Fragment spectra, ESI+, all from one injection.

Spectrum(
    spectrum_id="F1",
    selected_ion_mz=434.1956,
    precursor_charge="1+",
    peakList={67.055: (14, "C5H7+"), 76.022: (61, "C2H6NS+"), 84.045: (21, "C4H6NO+"), 109.101: (12, "C8H13+"), 116.017: (14, "C4H6NOS+"), 127.112: (26, "C8H15O+"), 159.084: (91, "C8H15OS+"), 162.022: (28, "C5H8NO3S+"), 179.048: (34, "C5H11N2O3S+"), 202.126: (20, "C10H20NOS+"), 287.142: (100, "C13H23N2O3S+"), 305.153: (16, "C13H25N2O4S+"), 359.163: (21, "C16H27N2O5S+ (C2H5NO2 lost)"), 434.194: (11, "C18H32N3O7S+ (precursor)")}
)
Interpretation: Likely formula C18H31N3O7S ([M+H]+, ion C18H32N3O7S+). RT = 142 s.
Structure candidates for C18H31N3O7S [M+H]+, most likely first: CCCCCC(=O)CCSCC(NC(=O)CCC(N)C(=O)O)C(=O)NCC(=O)O (in silico) 21% | not listed 79%

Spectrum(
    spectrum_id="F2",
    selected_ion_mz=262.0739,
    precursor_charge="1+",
    peakList={58.996: (6, "C2H3S+"), 84.045: (11, "C4H6NO+"), 86.007: 4, 98.060: (5, "C5H8NO+"), 102.038: (5, "C4H8NS+"), 128.053: 4, 130.033: 4, 170.081: (100, "C8H12NO3+ (C2H4O2S lost)"), 174.058: (12, "C7H12NO2S+ (C3H4O3 lost)"), 175.029: 5, 202.053: (24, "C8H12NO3S+ (C2H4O2 lost)"), 216.069: (41, "C9H14NO3S+ (CH2O2 lost)"), 218.048: (4, "C8H12NO4S+ (C2H4O lost)"), 262.074: (30, "C10H16NO5S+ (precursor)")}
)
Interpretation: Ion formula C10H16NO5S+; adduct and structure open. RT = 146 s.
Structure candidates for C10H17NO6S [M+H-H2O]+, most likely first: O=C(O)CCCC(NC(CCS)C(=O)O)C(=O)O 6% | CSCCC(NC(CCC(=O)O)C(=O)O)C(=O)O 4% | not listed 90%

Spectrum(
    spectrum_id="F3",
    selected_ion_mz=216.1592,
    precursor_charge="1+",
    peakList={67.055: (5, "C5H7+"), 69.071: (28, "C5H9+"), 81.070: (7, "C6H9+"), 93.070: (7, "C7H9+"), 95.086: (6, "C7H11+"), 107.086: (12, "C8H11+"), 135.117: (22, "C10H15+ (CH7NO3 lost)"), 152.143: (15, "C10H18N+ (CH2O2 + H2O lost)"), 153.127: (9, "C10H17O+ (CH5NO2 lost)"), 170.081: 10, 170.154: (9, "C10H20NO+ (CH2O2 lost)"), 180.139: (6, "C11H18NO+ (2 H2O lost)"), 198.149: (100, "C11H20NO2+ (H2O lost)"), 199.046: 17}
)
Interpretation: Likely formula C11H21NO3 ([M+H]+, ion C11H22NO3+). RT = 148 s

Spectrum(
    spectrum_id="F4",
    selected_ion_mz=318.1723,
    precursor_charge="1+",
    peakList={58.996: (8, "C2H3S+"), 67.055: (9, "C5H7+"), 72.081: (8, "C4H10N+"), 81.070: (14, "C6H9+"), 86.097: (12, "C5H12N+"), 95.086: (8, "C7H11+"), 97.011: (8, "C5H5S+"), 182.154: (12, "C11H20NO+"), 240.141: (15, "C13H22NOS+ (C2H6O3 lost)"), 258.152: (7, "C13H24NO2S+ (C2H4O2 lost)"), 286.147: (10, "C14H24NO3S+ (CH4O lost)"), 300.106: 8, 301.147: (10, "C15H25O4S+ (NH3 lost)"), 318.173: (100, "C15H28NO4S+ (precursor)")}
)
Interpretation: Likely formula C15H27NO4S ([M+H]+, ion C15H28NO4S+). Likely class: Carboxylic acids and derivatives. RT = 153 s.
Structure candidates for C15H27NO4S [M+H]+, most likely first: COC(=O)CCCCCCCCCC1NC(C(=O)O)CS1 (in silico) 19% | O=C(O)CCCCCCCCCCC1NC(C(=O)O)CS1 (in silico) 3% | not listed 78%

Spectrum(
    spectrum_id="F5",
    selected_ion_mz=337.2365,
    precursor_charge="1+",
    peakList={67.055: (46, "C5H7+"), 81.070: (39, "C6H9+"), 91.055: (29, "C7H7+"), 95.086: (25, "C7H11+"), 105.070: (38, "C8H9+"), 119.086: (31, "C9H11+"), 131.086: (25, "C10H11+"), 145.101: (30, "C11H13+"), 157.101: (27, "C12H13+"), 209.133: 45, 227.144: 27, 283.204: 25, 301.216: (100, "C20H29O2+ (2 H2O lost)"), 319.230: 35}
)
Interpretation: PGB1, C20H32O4, [M+H]+, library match (level 2). SMILES CCCCCC(O)C=CC1=C(CCCCCCC(=O)O)C(=O)CC1. RT = 155 s

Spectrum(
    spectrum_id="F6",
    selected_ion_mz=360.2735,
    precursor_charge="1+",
    peakList={60.081: (9, "C3H10N+"), 69.071: (6, "C5H9+"), 70.066: (6, "C4H8N+"), 72.081: 3, 81.071: (4, "C6H9+"), 83.086: 3, 84.081: 4, 85.029: (100, "C4H5O2+"), 86.097: 3, 95.086: 3, 110.071: 3, 144.102: 3, 145.050: 4, 360.274: (74, "C19H38NO5+ (precursor)")}
)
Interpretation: Lipid: CAR 12:0;O (C19H37NO5, [M+H]+). RT = 156 s

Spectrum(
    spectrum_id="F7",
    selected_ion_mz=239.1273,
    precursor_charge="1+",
    peakList={59.050: (69, "C3H7O+"), 81.070: 3, 95.050: (5, "C6H7O+"), 95.086: (5, "C7H11+"), 105.034: (100, "C7H5O+"), 117.091: 3, 123.081: 3, 141.070: 3, 155.085: 3, 155.118: 3, 163.075: (76, "C10H11O2+ (C3H8O2 lost)"), 169.102: 8, 183.116: 6, 221.154: 3}
)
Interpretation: Likely formula C13H18O4 ([M+H]+, ion C13H19O4+). RT = 158 s.
Structure candidates for C13H18O4 [M+H]+, most likely first: 2-[2-(2-methoxyethoxy)ethoxy]-1-phenylethanone, COCCOCCOCC(=O)c1ccccc1 14% | 1-(2-hydroxypropoxy)propan-2-yl benzoate, CC(O)COCC(C)OC(=O)c1ccccc1 9% | not listed 77%

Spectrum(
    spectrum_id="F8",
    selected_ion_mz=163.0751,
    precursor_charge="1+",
    peakList={79.055: 3, 91.055: 2, 93.070: 2, 95.050: 4, 105.034: (100, "C7H5O+ (C3H6O lost)"), 107.049: (4, "C7H7O+ (C3H4O lost)"), 107.086: (4, "C8H11+ (C2O2 lost)"), 117.070: (7, "C9H9+ (CH2O2 lost)"), 121.101: 2, 133.065: 2, 135.081: (5, "C9H11O+ (CO lost)"), 145.065: (4, "C10H9O+ (H2O lost)"), 145.101: 2, 163.075: (28, "C10H11O2+ (precursor)")}
)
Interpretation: Ion formula C10H11O2+; adduct and structure open. May be an in-source fragment. RT = 159 s

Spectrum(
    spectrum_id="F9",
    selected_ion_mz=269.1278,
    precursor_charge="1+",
    peakList={106.066: (6, "C7H8N+"), 181.089: (8, "C13H11N+•"), 196.113: (10, "C14H14N+ (C2H3NO2 lost)"), 209.083: (10, "C14H11NO+•"), 211.087: (16, "C13H11N2O+ (C3H6O lost)"), 224.107: (23, "C15H14NO+ (CH3NO lost)"), 225.102: (27, "C14H13N2O+ (C2H4O lost)"), 226.110: (38, "C14H14N2O+•"), 239.082: (18, "C14H11N2O2+ (C2H6 lost)"), 241.133: (19, "C15H17N2O+ (CO lost)"), 252.101: 5, 253.098: (6, "C15H13N2O2+ (CH4 lost)"), 254.105: (32, "C15H14N2O2+•"), 269.128: (100, "C16H17N2O2+ (precursor)")}
)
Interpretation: Likely formula C16H16N2O2 ([M+H]+, ion C16H17N2O2+). RT = 159 s

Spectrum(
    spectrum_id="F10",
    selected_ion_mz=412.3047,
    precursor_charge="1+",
    peakList={60.081: (11, "C3H10N+"), 67.055: (7, "C5H7+"), 69.071: (4, "C5H9+"), 81.070: (7, "C6H9+"), 84.081: 3, 85.029: (100, "C4H5O2+"), 86.097: (6, "C5H12N+"), 93.070: (5, "C7H9+"), 95.086: (6, "C7H11+"), 109.102: 3, 121.101: (4, "C9H13+"), 144.102: 4, 184.074: 5, 412.306: (86, "C23H42NO5+ (precursor)")}
)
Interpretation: CAR 16:2;O, C23H41NO5, [M+H]+; acylcarnitine by its class-specific fragments. RT = 162 s

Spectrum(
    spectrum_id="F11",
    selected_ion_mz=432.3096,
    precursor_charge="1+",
    peakList={72.081: (14, "C4H10N+"), 76.040: (27, "C2H6NO2+"), 81.070: (18, "C6H9+"), 86.097: (16, "C5H12N+"), 93.070: (12, "C7H9+"), 95.086: (17, "C7H11+"), 107.086: (17, "C8H11+"), 110.072: 16, 119.086: (12, "C9H11+"), 133.101: (24, "C10H13+"), 135.117: (12, "C10H15+"), 321.258: (17, "C24H33+"), 339.268: (27, "C24H35O+ (C2H7NO3 lost)"), 414.300: (100, "C26H40NO3+ (H2O lost)")}
)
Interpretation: Ion formula C26H42NO4+; adduct and structure open. RT = 162 s

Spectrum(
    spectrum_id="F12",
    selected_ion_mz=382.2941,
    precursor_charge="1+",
    peakList={55.055: (3, "C4H7+"), 60.081: (14, "C3H10N+"), 67.055: (4, "C5H7+"), 69.071: (46, "C5H9+"), 70.066: 7, 81.070: (6, "C6H9+"), 83.086: (5, "C6H11+"), 85.029: (75, "C4H5O2+"), 95.086: (4, "C7H11+"), 109.102: (12, "C8H13+"), 110.072: 4, 123.117: (8, "C9H15+"), 144.102: (5, "C7H14NO2+"), 382.295: (100, "C22H40NO4+ (precursor)")}
)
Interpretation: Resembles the [M+H]+ spectrum of CAR 18:2 (m/z 424.3421); the precursor differs by -C3H6. Formula C22H39NO4, [M+H]+. Most simply C3H6 fewer (shorter chain), position undetermined. The formula is firmer than the structure. RT = 163 s

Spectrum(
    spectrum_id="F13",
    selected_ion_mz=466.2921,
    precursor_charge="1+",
    peakList={60.081: (13, "C3H10N+"), 67.055: 3, 69.071: 2, 70.066: 2, 71.074: 5, 84.081: 3, 86.097: (46, "C5H12N+"), 104.107: (84, "C5H14NO+"), 110.071: 2, 125.000: (25, "C2H6O4P+"), 184.073: (100, "C5H15NO4P+"), 448.283: (8, "C22H43NO6P+ (H2O lost)"), 464.070: 4, 466.292: (36, "C22H45NO7P+ (precursor)")}
)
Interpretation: [M+H]+ of LPC 14:1, C22H44NO7P (rule-based lipid annotation). Double-bond position and branching are not determined. RT = 164 s

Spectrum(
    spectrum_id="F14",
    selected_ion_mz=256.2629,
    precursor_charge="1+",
    peakList={55.055: (10, "C4H7+"), 57.071: (8, "C4H9+"), 60.081: (4, "C3H10N+"), 67.055: (13, "C5H7+"), 69.071: (12, "C5H9+"), 81.070: (13, "C6H9+"), 83.086: (10, "C6H11+"), 88.076: (4, "C4H10NO+"), 95.086: (20, "C7H11+"), 97.102: (7, "C7H13+"), 109.101: (8, "C8H13+"), 203.179: 4, 238.100: 7, 256.263: (100, "C16H34NO+ (precursor)")}
)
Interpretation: Likely formula C16H33NO ([M+H]+, ion C16H34NO+). RT = 170 s.
Structure candidates, most likely first: Palmitamide, CCCCCCCCCCCCCCCC(N)=O as [M+H]+ 30% | hexadec-9-en-2-one, CCCCCCC=CCCCCCCC(C)=O as [M+NH4]+ 3% | not listed 67%

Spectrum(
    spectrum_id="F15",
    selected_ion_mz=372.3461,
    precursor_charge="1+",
    peakList={55.055: (39, "C4H7+"), 57.071: (43, "C4H9+"), 67.055: (32, "C5H7+"), 69.070: (65, "C5H9+"), 70.066: 29, 71.086: (36, "C5H11+"), 81.070: (48, "C6H9+"), 83.086: (56, "C6H11+"), 88.076: 100, 95.086: (49, "C7H11+"), 97.102: (49, "C7H13+"), 319.299: (30, "C22H39O+ (2 H2O + NH3 lost)"), 354.336: (37, "C22H44NO2+ (H2O lost)"), 372.348: (61, "C22H46NO3+ (precursor)")}
)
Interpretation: Ion formula C22H46NO3+; adduct and structure open. RT = 179 s

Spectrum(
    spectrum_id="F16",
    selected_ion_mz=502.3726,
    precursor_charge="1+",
    peakList={57.071: (28, "C4H9+"), 71.086: (55, "C5H11+"), 85.102: (27, "C6H13+"), 89.060: 100, 91.055: (23, "C7H7+"), 121.065: (56, "C8H9O+"), 133.086: 56, 165.091: (23, "C10H13O2+"), 177.112: 20, 247.205: (20, "C17H27O+"), 291.231: 29, 359.206: (78, "C18H31O7+"), 361.273: 39, 485.347: (59, "C27H49O7+ (NH3 lost)")}
)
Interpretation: Ion formula C27H52NO7+; adduct and structure open. RT = 182 s

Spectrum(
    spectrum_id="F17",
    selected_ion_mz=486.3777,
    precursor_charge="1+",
    peakList={57.071: (19, "C4H9+"), 71.086: (29, "C5H11+"), 85.102: (15, "C6H13+"), 86.097: 11, 89.060: 49, 121.065: (29, "C8H9O+"), 133.086: 35, 165.091: (17, "C10H13O2+"), 177.112: 13, 291.232: 11, 314.276: 22, 315.180: (81, "C16H27O6+"), 441.320: (43, "C25H45O6+ (C2H7N lost)"), 486.379: (100, "C27H52NO6+ (precursor)")}
)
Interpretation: Likely formula C27H48O6 ([M+NH4]+, ion C27H52NO6+). RT = 184 s

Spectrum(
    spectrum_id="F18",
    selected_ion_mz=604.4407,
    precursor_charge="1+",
    peakList={57.071: (43, "C4H9+"), 67.055: (22, "C5H7+"), 71.086: (39, "C5H11+"), 81.070: (21, "C6H9+"), 85.102: (32, "C6H13+"), 89.060: 100, 91.055: (19, "C7H7+"), 95.086: (19, "C7H11+"), 121.065: (31, "C8H9O+"), 133.086: 63, 177.112: 26, 305.247: (30, "C20H33O2+"), 447.259: (19, "C22H39O9+"), 587.415: (29, "C32H59O9+ (NH3 lost)")}
)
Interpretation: Tentative composition C32H62NO9+. RT = 185 s

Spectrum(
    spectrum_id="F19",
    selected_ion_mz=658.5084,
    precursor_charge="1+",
    peakList={57.071: (29, "C4H9+"), 71.086: (23, "C5H11+"), 72.081: 13, 81.070: (10, "C6H9+"), 85.102: (15, "C6H13+"), 86.097: 27, 89.060: (100, "C4H9O2+"), 133.086: (63, "C6H13O3+"), 177.112: (23, "C8H17O4+"), 184.073: (22, "C9H12O4+•"), 459.279: (20, "C20H43O11+"), 499.154: 11, 558.166: 21, 617.179: 29}
)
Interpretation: Ion formula C33H72NO11+; adduct and structure open. Likely class: Organooxygen compounds. RT = 186 s

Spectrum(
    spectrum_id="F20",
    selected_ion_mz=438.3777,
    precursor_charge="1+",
    peakList={57.071: (69, "C4H9+"), 69.071: (7, "C5H9+"), 71.086: (61, "C5H11+"), 72.081: 5, 83.086: (5, "C6H11+"), 84.081: 6, 85.102: (31, "C6H13+"), 86.097: 5, 89.060: 100, 133.086: 54, 177.112: 14, 239.149: (63, "C10H23O6+"), 266.284: 12, 421.352: (78, "C23H49O6+ (NH3 lost)")}
)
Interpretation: Likely formula C23H48O6 ([M+NH4]+, ion C23H52NO6+). RT = 186 s.
Structure candidates for C23H48O6 [M+NH4]+, most likely first: 2-[2-[2-[2-(2-tridecoxyethoxy)ethoxy]ethoxy]ethoxy]ethanol, CCCCCCCCCCCCCOCCOCCOCCOCCOCCO 30% | not listed 70%

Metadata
Organism: Golden Syrian hamster
Instrument: Q Exactive Plus
Study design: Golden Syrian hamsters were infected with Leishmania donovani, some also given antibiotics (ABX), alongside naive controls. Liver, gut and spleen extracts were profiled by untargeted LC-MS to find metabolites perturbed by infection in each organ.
This injection: method: C8 column, positive mode, Q Exactive Plus; material: spleen; treatment: no antibiotics; health: infected with Leishmania donovani
Title: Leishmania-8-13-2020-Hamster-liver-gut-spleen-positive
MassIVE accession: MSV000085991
